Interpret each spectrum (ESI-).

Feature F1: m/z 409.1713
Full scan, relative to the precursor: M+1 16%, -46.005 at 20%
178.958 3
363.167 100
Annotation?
Ion formula C17H29O11-; adduct and structure open. Retention 26.5 min. Collision energy 35.
Peak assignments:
363.167 C16H27O9- (CH2O2 lost)

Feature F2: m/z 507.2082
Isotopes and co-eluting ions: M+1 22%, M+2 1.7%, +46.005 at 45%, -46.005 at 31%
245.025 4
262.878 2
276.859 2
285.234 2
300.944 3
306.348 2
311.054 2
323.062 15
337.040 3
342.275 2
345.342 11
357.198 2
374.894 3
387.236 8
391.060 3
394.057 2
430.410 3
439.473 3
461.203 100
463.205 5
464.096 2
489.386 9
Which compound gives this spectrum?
Ion formula C22H35O13-; adduct and structure open. Retention 32.8 min. Collision energy 35.
Peak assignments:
461.203 C21H33O11- (CH2O2 lost)
323.062 C11H15O11-

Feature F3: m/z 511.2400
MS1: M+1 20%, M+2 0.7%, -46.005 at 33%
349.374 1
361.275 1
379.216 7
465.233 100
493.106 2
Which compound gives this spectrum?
Ion formula C22H39O13-; adduct and structure open. Retention 39.0 min. Collision energy 35.
Peak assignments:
465.233 C21H37O11- (CH2O2 lost)

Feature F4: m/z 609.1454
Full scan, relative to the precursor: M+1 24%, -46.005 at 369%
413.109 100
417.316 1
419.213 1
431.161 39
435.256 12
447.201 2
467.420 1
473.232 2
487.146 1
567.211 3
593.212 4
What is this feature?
Ion formula C27H29O16-; adduct and structure open. Retention 46.4 min. Collision energy 35.
Peak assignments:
413.109 C18H21O11-

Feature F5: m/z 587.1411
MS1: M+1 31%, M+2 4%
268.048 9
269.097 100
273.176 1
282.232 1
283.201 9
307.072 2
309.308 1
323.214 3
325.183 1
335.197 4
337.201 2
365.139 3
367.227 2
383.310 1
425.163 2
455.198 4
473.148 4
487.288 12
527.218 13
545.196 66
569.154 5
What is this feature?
Ion formula C28H27O14-; adduct and structure open. This ion alone may not settle the call. Retention 49.9 min. Collision energy 35.
Peak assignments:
269.097 C20H13O-

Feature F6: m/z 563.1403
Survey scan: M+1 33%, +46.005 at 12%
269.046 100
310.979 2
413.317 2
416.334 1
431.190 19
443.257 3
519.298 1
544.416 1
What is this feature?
Likely formula C26H28O14 ([M-H]-, ion C26H27O14-). Retention 68.1 min. Collision energy 35.
Structure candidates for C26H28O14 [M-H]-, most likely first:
Apiin, O=c1cc(-c2ccc(O)cc2)oc2cc(OC3OC(CO)C(O)C(O)C3OC3OCC(O)(CO)C3O)cc(O)c12, p=30%
O=c1cc(-c2ccc(O)cc2)oc2cc(OC3OC(CO)C(OC4OCC(O)(CO)C4O)C(O)C3O)cc(O)c12, p=6%
O=c1cc(-c2ccc(OC3OC(CO)C(OC4OC(CO)C(O)C4O)C(O)C3O)cc2)oc2cc(O)cc(O)c12, p=4%
lucidin 3-O-beta-primveroside, O=C1c2ccccc2C(=O)c2c1cc(OC1OC(COC3OCC(O)C(O)C3O)C(O)C(O)C1O)c(CO)c2O, p=4%
O=c1cc(-c2ccc(O)cc2)oc2cc(OC3OC(CO)C(O)C(O)C3OC3OCC(O)C(O)C3O)cc(O)c12, p=4%
none of these, p=52%
Peak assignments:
269.046 C15H9O5-

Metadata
Listed for the study as a whole: Petroselinum crispum, blank sample
Instrument: LTQ-FT (Thermo Fisher Scientific)
Run details: cultivar: Paramount; tissue: shoot; treatment: greenhouse grown, 34S labeled; organism: Petroselinum crispum
Dataset: LC-MS analysis of parsley
